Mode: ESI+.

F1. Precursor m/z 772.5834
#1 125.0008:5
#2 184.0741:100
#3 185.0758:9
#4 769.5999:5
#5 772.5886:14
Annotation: Composition C43H83NO8P+; not identified further. Likely class: Glycerophospholipids. Retention time: 11.1 min.
Fragment ions: 125.0008: C2H6O4P+; 184.0741: C5H15NO4P+; 772.5886: C43H83NO8P+ (precursor)

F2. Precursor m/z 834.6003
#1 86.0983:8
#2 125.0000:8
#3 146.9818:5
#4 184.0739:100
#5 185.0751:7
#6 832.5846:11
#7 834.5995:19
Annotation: Lipid PC 40:6 (C48H84NO8P, [M+H]+); chains and positions are not fixed. Retention time: 11.2 min.
Fragment ions: 125.0000: C2H6O4P+; 184.0739: C5H15NO4P+; 834.5995: C48H85NO8P+ (precursor)

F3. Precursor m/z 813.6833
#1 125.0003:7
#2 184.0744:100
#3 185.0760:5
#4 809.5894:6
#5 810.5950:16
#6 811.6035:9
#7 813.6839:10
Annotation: Likely formula C47H93N2O6P ([M+H]+, ion C47H94N2O6P+). Likely class: Sphingolipids. Retention time: 9.9 min.
Fragment ions: 125.0003: C2H6O4P+; 184.0744: C5H15NO4P+; 813.6839: C47H94N2O6P+ (precursor)

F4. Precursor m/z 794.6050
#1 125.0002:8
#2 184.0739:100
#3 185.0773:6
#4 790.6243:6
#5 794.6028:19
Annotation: Lipid: PC O-38:5 (C46H84NO7P, [M+H]+). Retention time: 11.5 min.
Fragment ions: 125.0002: C2H6O4P+; 184.0739: C5H15NO4P+

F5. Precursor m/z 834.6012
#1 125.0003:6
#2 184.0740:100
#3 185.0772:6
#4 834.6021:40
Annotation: Level 3: PC 40:6 | C48H84NO8P | [M+H]+. Retention time: 12.1 min.
Fragment ions: 125.0003: C2H6O4P+; 184.0740: C5H15NO4P+; 834.6021: C48H85NO8P+ (precursor)

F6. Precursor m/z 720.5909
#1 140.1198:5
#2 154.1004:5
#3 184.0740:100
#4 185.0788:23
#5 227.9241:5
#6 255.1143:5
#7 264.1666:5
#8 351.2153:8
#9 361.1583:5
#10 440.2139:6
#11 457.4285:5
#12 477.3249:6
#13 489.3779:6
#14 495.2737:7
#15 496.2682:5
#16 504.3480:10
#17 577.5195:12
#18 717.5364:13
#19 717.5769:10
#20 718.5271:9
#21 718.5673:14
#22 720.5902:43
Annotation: Level 3: PC O-32:0 | C40H82NO7P | [M+H]+. Sum composition; the individual chains are not resolved. Retention time: 12.7 min.
Fragment ions: 184.0740: C5H15NO4P+; 457.4285: C28H57O4+; 577.5195: C37H69O4+; 720.5902: C40H83NO7P+ (precursor)

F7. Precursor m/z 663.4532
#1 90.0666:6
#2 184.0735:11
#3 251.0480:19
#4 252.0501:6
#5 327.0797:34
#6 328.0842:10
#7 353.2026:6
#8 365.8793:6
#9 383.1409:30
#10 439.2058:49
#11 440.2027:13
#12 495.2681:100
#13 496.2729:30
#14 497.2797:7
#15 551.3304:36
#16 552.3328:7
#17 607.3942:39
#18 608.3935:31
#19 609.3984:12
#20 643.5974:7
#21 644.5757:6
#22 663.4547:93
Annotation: Tentative: Tris(2,4-di-tert-butylphenyl)phosphate (C42H63O4P, [M+H]+), CC(C)(C)c1ccc(OP(=O)(Oc2ccc(C(C)(C)C)cc2C(C)(C)C)Oc2ccc(C(C)(C)C)cc2C(C)(C)C)c(C(C)(C)C)c1, or a close isomer. Retention time: 11.7 min.
Fragment ions: 327.0797: C18H16O4P+; 383.1409: C22H24O4P+; 439.2058: C26H32O4P+; 495.2681: C30H40O4P+; 551.3304: C34H48O4P+; 607.3942: C38H56O4P+ (loss of C4H8); 663.4547: C42H64O4P+ (precursor)

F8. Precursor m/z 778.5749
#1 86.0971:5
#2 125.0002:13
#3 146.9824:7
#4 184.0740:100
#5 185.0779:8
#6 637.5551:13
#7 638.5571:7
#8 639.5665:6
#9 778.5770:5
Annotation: Composition C45H81NO7P+; not identified further. Retention time: 11.3 min.
Fragment ions: 86.0971: C5H12N+; 125.0002: C2H6O4P+; 184.0740: C5H15NO4P+; 638.5571: C42H72NO3+; 778.5770: C45H81NO7P+ (precursor)

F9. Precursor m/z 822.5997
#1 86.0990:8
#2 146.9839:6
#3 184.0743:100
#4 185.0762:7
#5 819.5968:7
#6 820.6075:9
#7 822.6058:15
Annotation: Tentative composition C47H85NO8P+. Retention time: 11.0 min.
Fragment ions: 184.0743: C5H15NO4P+; 822.6058: C47H85NO8P+ (precursor)

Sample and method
Acquired on: maXis 4G
Sample: run type: blank
Study: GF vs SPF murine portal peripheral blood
